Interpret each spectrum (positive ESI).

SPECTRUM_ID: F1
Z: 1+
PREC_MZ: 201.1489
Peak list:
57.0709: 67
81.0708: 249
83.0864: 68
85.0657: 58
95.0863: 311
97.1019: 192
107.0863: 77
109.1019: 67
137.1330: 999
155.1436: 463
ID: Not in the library, but it fragments like FA 12:1;O offset by -14.0157 = -CH2. Likely C11H20O3, observed as [M+H]+. Most simply one CH2 fewer (demethylated form or lower homolog), position undetermined. The formula is firmer than the structure. Elutes at 16.4 min.
Peak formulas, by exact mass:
- 57.0709 = C4H9+
- 81.0708 = C6H9+
- 83.0864 = C6H11+
- 85.0657 = C5H9O+
- 95.0863 = C7H11+
- 97.1019 = C7H13+
- 107.0863 = C8H11+ (C3H10O3 lost)
- 109.1019 = C8H13+ (C3H8O3 lost)
- 137.1330 = C10H17+ (CH2O2 + H2O lost)
- 155.1436 = C10H19O+ (CH2O2 lost)

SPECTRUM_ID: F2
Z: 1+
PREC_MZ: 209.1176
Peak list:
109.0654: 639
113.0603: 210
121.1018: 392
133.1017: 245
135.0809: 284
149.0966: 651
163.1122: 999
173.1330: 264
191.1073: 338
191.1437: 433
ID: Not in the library, but it fragments like a known compound (CC(C(=O)O)=C1CCC2(C)CCC(=O)C(C)C2C1=O) offset by -56.0262 = -C3H4O. Formula C12H16O3, [M+H]+. The scaffold is a hypothesis. Elutes at 16.4 min.
Peak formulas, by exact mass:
- 109.0654 = C7H9O+
- 121.1018 = C9H13+ (C3H4O3 lost)
- 133.1017 = C10H13+ (C2H4O3 lost)
- 135.0809 = C9H11O+ (C3H6O2 lost)
- 149.0966 = C10H13O+ (C2H4O2 lost)
- 163.1122 = C11H15O+ (CH2O2 lost)
- 191.1073 = C12H15O2+ (H2O lost)

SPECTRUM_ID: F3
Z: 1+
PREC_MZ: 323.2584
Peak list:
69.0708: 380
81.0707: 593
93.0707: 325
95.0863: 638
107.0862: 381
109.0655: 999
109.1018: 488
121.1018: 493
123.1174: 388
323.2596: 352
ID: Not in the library, but it fragments like Chaulmoogric Acid (O=C(O)CCCCCCCCCCCCC1C=CCC1) offset by +42.0106 = +C2H2O. Ion C20H35O3+, neutral C20H34O3. The scaffold is a hypothesis. Elutes at 16.2 min.
Peak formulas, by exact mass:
- 69.0708 = C5H9+
- 81.0707 = C6H9+
- 93.0707 = C7H9+
- 95.0863 = C7H11+
- 107.0862 = C8H11+
- 109.0655 = C7H9O+
- 109.1018 = C8H13+
- 121.1018 = C9H13+
- 123.1174 = C9H15+
- 323.2596 = C20H35O3+ precursor

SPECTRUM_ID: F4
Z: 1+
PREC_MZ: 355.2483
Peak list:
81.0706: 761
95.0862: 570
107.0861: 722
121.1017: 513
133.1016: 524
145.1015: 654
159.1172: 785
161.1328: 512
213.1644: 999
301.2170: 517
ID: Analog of Muricholic acid (CC(CCC(=O)O)C1CCC2C3C(O)C(O)C4CC(O)CCC4(C)C3CCC12C); mass difference -54.0470, -C4H6. So [M+H]+ of C20H34O5. The scaffold is a hypothesis. Elutes at 16.2 min.
Peak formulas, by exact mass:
- 81.0706 = C6H9+
- 95.0862 = C7H11+
- 107.0861 = C8H11+
- 121.1017 = C9H13+
- 133.1016 = C10H13+
- 145.1015 = C11H13+
- 159.1172 = C12H15+
- 161.1328 = C12H17+
- 301.2170 = C20H29O2+ (3 H2O lost)

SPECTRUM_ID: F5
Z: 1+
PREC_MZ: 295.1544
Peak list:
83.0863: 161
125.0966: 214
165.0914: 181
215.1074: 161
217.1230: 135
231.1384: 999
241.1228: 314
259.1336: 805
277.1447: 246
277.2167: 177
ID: Ion C16H23O5+, likely [M+H]+ of C16H22O5; structure open. Confidence 0.85. Elutes at 16.3 min.
Peak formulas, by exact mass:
- 83.0863 = C6H11+
- 125.0966 = C8H13O+
- 165.0914 = C10H13O2+
- 215.1074 = C14H15O2+ (C2H8O3 lost)
- 217.1230 = C14H17O2+ (C2H6O3 lost)
- 231.1384 = C15H19O2+ (CH2O2 + H2O lost)
- 241.1228 = C16H17O2+ (3 H2O lost)
- 259.1336 = C16H19O3+ (2 H2O lost)
- 277.1447 = C16H21O4+ (H2O lost)

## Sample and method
Sample origin: Mus musculus
Mass spectrometer: Q-Exactive
Preparation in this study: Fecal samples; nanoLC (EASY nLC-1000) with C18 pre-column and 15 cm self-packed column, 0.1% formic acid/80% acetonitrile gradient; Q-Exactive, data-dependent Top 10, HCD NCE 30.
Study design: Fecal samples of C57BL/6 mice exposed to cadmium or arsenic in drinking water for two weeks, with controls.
Method: nanoLC Q-Exactive positive DDA
Material: feces
Strain: C57BL/6
Time: 2 weeks exposure
Medium: drinking water
Title: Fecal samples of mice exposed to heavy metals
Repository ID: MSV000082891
